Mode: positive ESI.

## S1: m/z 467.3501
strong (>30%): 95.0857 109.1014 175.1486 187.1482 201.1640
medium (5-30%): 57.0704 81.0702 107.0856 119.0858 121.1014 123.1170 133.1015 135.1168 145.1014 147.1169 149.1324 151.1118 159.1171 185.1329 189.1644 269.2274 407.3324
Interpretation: The ion is C31H47O3+. Likely class: Prenol lipids. Retention time: 8.6 min.
Peak assignments: 57.0704: C4H9+ | 81.0702: C6H9+ | 95.0857: C7H11+ | 107.0856: C8H11+ | 109.1014: C8H13+ | 119.0858: C9H11+ | 123.1170: C9H15+ | 133.1015: C10H13+ | 135.1168: C10H15+ | 145.1014: C11H13+ | 147.1169: C11H15+ | 149.1324: C11H17+ | 151.1118: C10H15O+ | 159.1171: C12H15+ | 175.1486: C13H19+ | 185.1329: C14H17+ | 187.1482: C14H19+ | 189.1644: C14H21+ | 201.1640: C15H21+ | 269.2274: C20H29+ loss of C11H18O3 | 407.3324: C29H43O+ loss of C2H4O2

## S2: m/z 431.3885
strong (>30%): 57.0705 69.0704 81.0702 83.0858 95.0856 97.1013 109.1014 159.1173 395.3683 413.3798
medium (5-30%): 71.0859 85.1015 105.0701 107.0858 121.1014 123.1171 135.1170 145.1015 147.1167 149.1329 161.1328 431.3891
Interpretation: Ion C29H51O2+, likely [M+H]+ of C29H50O2; structure open. Likely class: Steroids and steroid derivatives. Retention time: 8.5 min.
Ranked candidates for C29H50O2 [M+H]+: Stigmast-4-ene-3,6-diol, CCC(CCC(C)C1CCC2C3CC(O)C4=CC(O)CCC4(C)C3CCC12C)C(C)C: 19% | CCC(CCC(C)C1CCC2C3CC4OC45CC(O)CCC5(C)C3CCC12C)C(C)C: 4% | 24-Ethylcholest-14-ene-3,16-diol, CCC(CCC(C)C1C(O)C=C2C3CCC4CC(O)CCC4(C)C3CCC21C)C(C)C: 4% | not listed: 73%
Peak assignments: 57.0705: C4H9+ | 69.0704: C5H9+ | 71.0859: C5H11+ | 81.0702: C6H9+ | 83.0858: C6H11+ | 85.1015: C6H13+ | 95.0856: C7H11+ | 97.1013: C7H13+ | 105.0701: C8H9+ | 107.0858: C8H11+ | 109.1014: C8H13+ | 123.1171: C9H15+ | 135.1170: C10H15+ | 145.1015: C11H13+ | 147.1167: C11H15+ | 149.1329: C11H17+ | 159.1173: C12H15+ | 161.1328: C12H17+ | 395.3683: C29H47+ loss of 2 H2O | 413.3798: C29H49O+ loss of H2O | 431.3891: C29H51O2+ precursor

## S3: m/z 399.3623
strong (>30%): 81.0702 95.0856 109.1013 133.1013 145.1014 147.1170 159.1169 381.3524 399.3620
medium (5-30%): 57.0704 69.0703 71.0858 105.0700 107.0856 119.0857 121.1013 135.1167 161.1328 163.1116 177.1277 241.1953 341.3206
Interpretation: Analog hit: 7alpha-Hydroxycholesterol | CC(C)CCCC(C)C1CCC2C3C(O)C=C4CC(O)CCC4(C)C3CCC12C | [M+H-H2O]+ | delta +14.0157 | +CH2. That gives C28H47O+. Most simply one more CH2 (methylated form or homolog), position undetermined. The link is tentative. Retention time: 8.8 min.
Peak assignments: 57.0704: C4H9+ | 69.0703: C5H9+ | 71.0858: C5H11+ | 81.0702: C6H9+ | 95.0856: C7H11+ | 105.0700: C8H9+ | 107.0856: C8H11+ | 109.1013: C8H13+ | 119.0857: C9H11+ | 133.1013: C10H13+ | 135.1167: C10H15+ | 145.1014: C11H13+ | 147.1170: C11H15+ | 159.1169: C12H15+ | 161.1328: C12H17+ | 177.1277: C12H17O+ | 241.1953: C18H25+ loss of C10H22O | 381.3524: C28H45+ loss of H2O | 399.3620: C28H47O+ precursor

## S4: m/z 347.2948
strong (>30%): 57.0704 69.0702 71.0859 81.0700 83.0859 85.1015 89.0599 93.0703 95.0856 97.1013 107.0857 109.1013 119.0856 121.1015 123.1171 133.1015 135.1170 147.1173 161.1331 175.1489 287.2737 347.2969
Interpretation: The ion is C23H39O2+. Retention time: 8.0 min.
Peak assignments: 57.0704: C4H9+ | 69.0702: C5H9+ | 71.0859: C5H11+ | 81.0700: C6H9+ | 83.0859: C6H11+ | 85.1015: C6H13+ | 93.0703: C7H9+ | 95.0856: C7H11+ | 97.1013: C7H13+ | 107.0857: C8H11+ | 109.1013: C8H13+ | 119.0856: C9H11+ | 123.1171: C9H15+ | 133.1015: C10H13+ | 135.1170: C10H15+ | 147.1173: C11H15+ | 161.1331: C12H17+ loss of C11H22O2 | 175.1489: C13H19+ loss of C10H20O2 | 287.2737: C21H35+ loss of C2H4O2 | 347.2969: C23H39O2+ precursor

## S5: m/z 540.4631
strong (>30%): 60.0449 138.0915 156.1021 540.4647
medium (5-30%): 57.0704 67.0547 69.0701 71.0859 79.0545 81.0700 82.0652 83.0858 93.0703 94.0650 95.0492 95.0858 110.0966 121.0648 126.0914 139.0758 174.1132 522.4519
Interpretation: Formula C32H61NO5 ([M+H]+), rings plus double bonds: 3. No structure assigned. Retention time: 8.6 min.
Peak assignments: 57.0704: C4H9+ | 60.0449: C2H6NO+ | 67.0547: C5H7+ | 69.0701: C5H9+ | 71.0859: C5H11+ | 79.0545: C6H7+ | 81.0700: C6H9+ | 82.0652: C5H8N+ | 83.0858: C6H11+ | 93.0703: C7H9+ | 94.0650: C6H8N+ | 95.0492: C6H7O+ | 95.0858: C7H11+ | 110.0966: C7H12N+ | 121.0648: C8H9O+ | 126.0914: C7H12NO+ | 138.0915: C8H12NO+ | 139.0758: C8H11O2+ | 156.1021: C8H14NO2+ | 174.1132: C8H16NO3+ | 522.4519: C32H60NO4+ loss of H2O | 540.4647: C32H62NO5+ precursor

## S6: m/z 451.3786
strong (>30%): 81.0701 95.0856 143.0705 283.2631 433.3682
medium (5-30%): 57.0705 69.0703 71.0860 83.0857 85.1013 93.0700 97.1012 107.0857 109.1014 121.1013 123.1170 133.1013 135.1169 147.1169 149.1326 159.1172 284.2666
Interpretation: Level 4: C28H51O4+. Retention time: 8.3 min.
Peak assignments: 57.0705: C4H9+ | 69.0703: C5H9+ | 71.0860: C5H11+ | 81.0701: C6H9+ | 83.0857: C6H11+ | 85.1013: C6H13+ | 93.0700: C7H9+ | 95.0856: C7H11+ | 97.1012: C7H13+ | 107.0857: C8H11+ | 109.1014: C8H13+ | 123.1170: C9H15+ | 133.1013: C10H13+ | 135.1169: C10H15+ | 143.0705: C7H11O3+ | 147.1169: C11H15+ | 149.1326: C11H17+ | 159.1172: C12H15+ | 283.2631: C18H35O2+ loss of C10H16O2 | 433.3682: C28H49O3+ loss of H2O

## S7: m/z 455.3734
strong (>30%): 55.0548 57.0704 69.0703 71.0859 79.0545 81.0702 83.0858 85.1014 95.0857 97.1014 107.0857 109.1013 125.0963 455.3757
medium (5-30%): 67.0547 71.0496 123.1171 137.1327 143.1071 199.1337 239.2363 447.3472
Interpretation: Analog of MG 24:1; mass difference +13.9793, +O -H2. That gives C27H50O5 ([M+H]+). Treat the relationship as a lead only. Retention time: 8.4 min.
Peak assignments: 55.0548: C4H7+ | 57.0704: C4H9+ | 67.0547: C5H7+ | 69.0703: C5H9+ | 71.0496: C4H7O+ | 71.0859: C5H11+ | 79.0545: C6H7+ | 81.0702: C6H9+ | 83.0858: C6H11+ | 85.1014: C6H13+ | 95.0857: C7H11+ | 97.1014: C7H13+ | 107.0857: C8H11+ | 109.1013: C8H13+ | 123.1171: C9H15+ | 137.1327: C10H17+ | 455.3757: C27H51O5+ precursor

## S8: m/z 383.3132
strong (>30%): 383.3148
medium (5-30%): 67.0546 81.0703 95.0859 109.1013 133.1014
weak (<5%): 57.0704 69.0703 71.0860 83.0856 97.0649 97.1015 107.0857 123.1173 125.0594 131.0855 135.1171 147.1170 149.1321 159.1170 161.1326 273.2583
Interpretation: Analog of FA 18:1;O2; mass difference +68.0626, +C5H8. Formula C23H42O4, [M+H]+. The link is tentative. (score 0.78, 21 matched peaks). Retention time: 8.4 min.
Peak assignments: 57.0704: C4H9+ | 67.0546: C5H7+ | 69.0703: C5H9+ | 71.0860: C5H11+ | 81.0703: C6H9+ | 83.0856: C6H11+ | 95.0859: C7H11+ | 97.0649: C6H9O+ | 97.1015: C7H13+ | 107.0857: C8H11+ | 109.1013: C8H13+ | 123.1173: C9H15+ | 131.0855: C10H11+ | 135.1171: C10H15+ | 147.1170: C11H15+ | 149.1321: C11H17+ | 159.1170: C12H15+ | 161.1326: C12H17+ | 383.3148: C23H43O4+ precursor

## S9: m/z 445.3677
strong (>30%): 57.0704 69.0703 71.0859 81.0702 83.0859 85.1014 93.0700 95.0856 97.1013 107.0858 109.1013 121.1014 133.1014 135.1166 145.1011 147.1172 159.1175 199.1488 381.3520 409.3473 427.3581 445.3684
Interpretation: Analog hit: cholestan-6-oxo-3,5-diol (LMST01010126) | CC(C)CCCC(C)C1CCC2C3CC(=O)C4(O)CC(O)CCC4(C)C3CCC12C | [M+H]+ | delta +26.0157 | +C2H2. Formula C29H48O3, [M+H]+. Suggests C2H2 more (two carbons and a double bond). Treat the relationship as a lead only. Retention time: 8.7 min.
Peak assignments: 57.0704: C4H9+ | 69.0703: C5H9+ | 71.0859: C5H11+ | 81.0702: C6H9+ | 83.0859: C6H11+ | 85.1014: C6H13+ | 93.0700: C7H9+ | 95.0856: C7H11+ | 97.1013: C7H13+ | 107.0858: C8H11+ | 109.1013: C8H13+ | 133.1014: C10H13+ | 135.1166: C10H15+ | 145.1011: C11H13+ | 147.1172: C11H15+ | 159.1175: C12H15+ | 199.1488: C15H19+ | 381.3520: C28H45+ loss of CH2O2 + H2O | 409.3473: C29H45O+ loss of 2 H2O | 427.3581: C29H47O2+ loss of H2O | 445.3684: C29H49O3+ precursor

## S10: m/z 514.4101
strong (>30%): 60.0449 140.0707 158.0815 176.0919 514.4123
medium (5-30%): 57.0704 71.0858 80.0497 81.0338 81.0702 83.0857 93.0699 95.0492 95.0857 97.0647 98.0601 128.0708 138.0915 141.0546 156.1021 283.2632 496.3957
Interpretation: Tentative composition C29H56NO6+. Retention time: 7.9 min.
Peak assignments: 57.0704: C4H9+ | 60.0449: C2H6NO+ | 71.0858: C5H11+ | 80.0497: C5H6N+ | 81.0338: C5H5O+ | 81.0702: C6H9+ | 83.0857: C6H11+ | 93.0699: C7H9+ | 95.0492: C6H7O+ | 95.0857: C7H11+ | 97.0647: C6H9O+ | 98.0601: C5H8NO+ | 128.0708: C6H10NO2+ | 138.0915: C8H12NO+ | 140.0707: C7H10NO2+ | 141.0546: C7H9O3+ | 156.1021: C8H14NO2+ | 158.0815: C7H12NO3+ | 176.0919: C7H14NO4+ | 283.2632: C18H35O2+ | 514.4123: C29H56NO6+ precursor

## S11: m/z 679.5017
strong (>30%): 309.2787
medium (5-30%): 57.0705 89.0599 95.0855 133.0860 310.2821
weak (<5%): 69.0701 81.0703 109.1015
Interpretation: The ion is C36H71O11+. Likely class: Fatty Acyls. Retention time: 8.3 min.
Peak assignments: 57.0705: C4H9+ | 81.0703: C6H9+ | 89.0599: C4H9O2+ | 95.0855: C7H11+ | 109.1015: C8H13+ | 133.0860: C6H13O3+ | 309.2787: C20H37O2+

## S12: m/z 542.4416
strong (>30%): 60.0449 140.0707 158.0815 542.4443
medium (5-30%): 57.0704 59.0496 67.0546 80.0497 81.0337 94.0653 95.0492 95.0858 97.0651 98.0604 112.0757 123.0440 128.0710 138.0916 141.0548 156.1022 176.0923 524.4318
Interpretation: Tentative composition C31H60NO6+. Retention time: 8.6 min.
Peak assignments: 57.0704: C4H9+ | 59.0496: C3H7O+ | 60.0449: C2H6NO+ | 67.0546: C5H7+ | 80.0497: C5H6N+ | 81.0337: C5H5O+ | 94.0653: C6H8N+ | 95.0492: C6H7O+ | 95.0858: C7H11+ | 97.0651: C6H9O+ | 98.0604: C5H8NO+ | 112.0757: C6H10NO+ | 123.0440: C7H7O2+ | 128.0710: C6H10NO2+ | 138.0916: C8H12NO+ | 140.0707: C7H10NO2+ | 141.0548: C7H9O3+ | 156.1022: C8H14NO2+ | 158.0815: C7H12NO3+ | 176.0923: C7H14NO4+ | 524.4318: C31H58NO5+ loss of H2O | 542.4443: C31H60NO6+ precursor

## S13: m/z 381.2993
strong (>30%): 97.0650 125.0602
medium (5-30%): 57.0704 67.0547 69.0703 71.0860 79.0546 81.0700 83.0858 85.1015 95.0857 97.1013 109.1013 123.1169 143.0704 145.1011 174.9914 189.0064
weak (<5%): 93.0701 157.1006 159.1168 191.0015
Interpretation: The ion is C23H41O4+. Retention time: 8.4 min.
Peak assignments: 57.0704: C4H9+ | 67.0547: C5H7+ | 69.0703: C5H9+ | 71.0860: C5H11+ | 79.0546: C6H7+ | 81.0700: C6H9+ | 83.0858: C6H11+ | 85.1015: C6H13+ | 93.0701: C7H9+ | 95.0857: C7H11+ | 97.0650: C6H9O+ | 97.1013: C7H13+ | 109.1013: C8H13+ | 123.1169: C9H15+ | 125.0602: C7H9O2+ | 143.0704: C7H11O3+ | 145.1011: C11H13+

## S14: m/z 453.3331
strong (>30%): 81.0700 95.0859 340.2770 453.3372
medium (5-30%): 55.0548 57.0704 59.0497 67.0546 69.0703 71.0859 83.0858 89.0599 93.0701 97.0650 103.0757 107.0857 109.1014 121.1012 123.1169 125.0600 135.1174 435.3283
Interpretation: The ion is C28H46NaO3+. Another ion of the same compound would help confirm this. Retention time: 8.1 min.
Peak assignments: 55.0548: C4H7+ | 57.0704: C4H9+ | 59.0497: C3H7O+ | 67.0546: C5H7+ | 69.0703: C5H9+ | 71.0859: C5H11+ | 81.0700: C6H9+ | 83.0858: C6H11+ | 93.0701: C7H9+ | 95.0859: C7H11+ | 97.0650: C6H9O+ | 103.0757: C5H11O2+ | 107.0857: C8H11+ | 109.1014: C8H13+ | 123.1169: C9H15+ | 125.0600: C7H9O2+ | 135.1174: C10H15+ | 340.2770: C24H36O+• | 453.3372: C28H46NaO3+ precursor

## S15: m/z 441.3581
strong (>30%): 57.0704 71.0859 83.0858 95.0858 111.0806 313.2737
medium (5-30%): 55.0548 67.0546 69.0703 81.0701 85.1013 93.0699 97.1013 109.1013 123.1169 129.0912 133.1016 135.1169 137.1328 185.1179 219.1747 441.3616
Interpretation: Formula only (level 4): C26H48O5, [M+H]+. Retention time: 8.3 min.
Peak assignments: 55.0548: C4H7+ | 57.0704: C4H9+ | 67.0546: C5H7+ | 69.0703: C5H9+ | 71.0859: C5H11+ | 81.0701: C6H9+ | 83.0858: C6H11+ | 85.1013: C6H13+ | 93.0699: C7H9+ | 95.0858: C7H11+ | 97.1013: C7H13+ | 109.1013: C8H13+ | 111.0806: C7H11O+ | 123.1169: C9H15+ | 129.0912: C7H13O2+ | 133.1016: C10H13+ | 135.1169: C10H15+ | 137.1328: C10H17+ | 185.1179: C10H17O3+ | 219.1747: C15H23O+ | 313.2737: C19H37O3+ loss of C7H12O2 | 441.3616: C26H49O5+ precursor

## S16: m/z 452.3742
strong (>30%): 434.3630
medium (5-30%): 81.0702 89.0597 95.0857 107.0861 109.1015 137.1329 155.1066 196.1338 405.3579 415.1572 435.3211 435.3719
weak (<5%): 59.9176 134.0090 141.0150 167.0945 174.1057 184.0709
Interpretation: The ion is C27H50NO4+. Retention time: 9.0 min.
Peak assignments: 81.0702: C6H9+ | 95.0857: C7H11+ | 107.0861: C8H11+ | 109.1015: C8H13+ | 137.1329: C10H17+ | 155.1066: C9H15O2+ | 196.1338: C11H18NO2+ | 434.3630: C27H48NO3+ loss of H2O

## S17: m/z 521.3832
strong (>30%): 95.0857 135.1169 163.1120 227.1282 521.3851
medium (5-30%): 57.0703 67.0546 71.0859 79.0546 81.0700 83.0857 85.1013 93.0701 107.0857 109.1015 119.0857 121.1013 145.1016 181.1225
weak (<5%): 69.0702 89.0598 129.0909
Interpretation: Tentative composition C31H53O6+. Retention time: 8.8 min.
Peak assignments: 57.0703: C4H9+ | 67.0546: C5H7+ | 69.0702: C5H9+ | 71.0859: C5H11+ | 79.0546: C6H7+ | 81.0700: C6H9+ | 83.0857: C6H11+ | 85.1013: C6H13+ | 93.0701: C7H9+ | 95.0857: C7H11+ | 107.0857: C8H11+ | 109.1015: C8H13+ | 119.0857: C9H11+ | 129.0909: C7H13O2+ | 135.1169: C10H15+ | 145.1016: C11H13+ | 163.1120: C11H15O+ | 181.1225: C11H17O2+ | 227.1282: C12H19O4+ | 521.3851: C31H53O6+ precursor

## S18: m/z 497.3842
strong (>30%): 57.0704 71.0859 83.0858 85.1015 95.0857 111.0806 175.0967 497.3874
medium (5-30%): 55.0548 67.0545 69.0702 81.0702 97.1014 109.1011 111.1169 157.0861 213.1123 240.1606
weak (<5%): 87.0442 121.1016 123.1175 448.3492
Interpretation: Tentative composition C29H53O6+. Retention time: 8.8 min.
Peak assignments: 55.0548: C4H7+ | 57.0704: C4H9+ | 67.0545: C5H7+ | 69.0702: C5H9+ | 71.0859: C5H11+ | 81.0702: C6H9+ | 83.0858: C6H11+ | 85.1015: C6H13+ | 87.0442: C4H7O2+ | 95.0857: C7H11+ | 97.1014: C7H13+ | 109.1011: C8H13+ | 111.0806: C7H11O+ | 111.1169: C8H15+ | 123.1175: C9H15+ | 157.0861: C8H13O3+ | 175.0967: C8H15O4+ | 213.1123: C11H17O4+ | 497.3874: C29H53O6+ precursor

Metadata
Species: Homo sapiens
Acquired on: Q Exactive
This injection: method: C18 RP-UHPLC Q Exactive positive; extract: 90% ethanol; material: feces; swab type: S3
Title: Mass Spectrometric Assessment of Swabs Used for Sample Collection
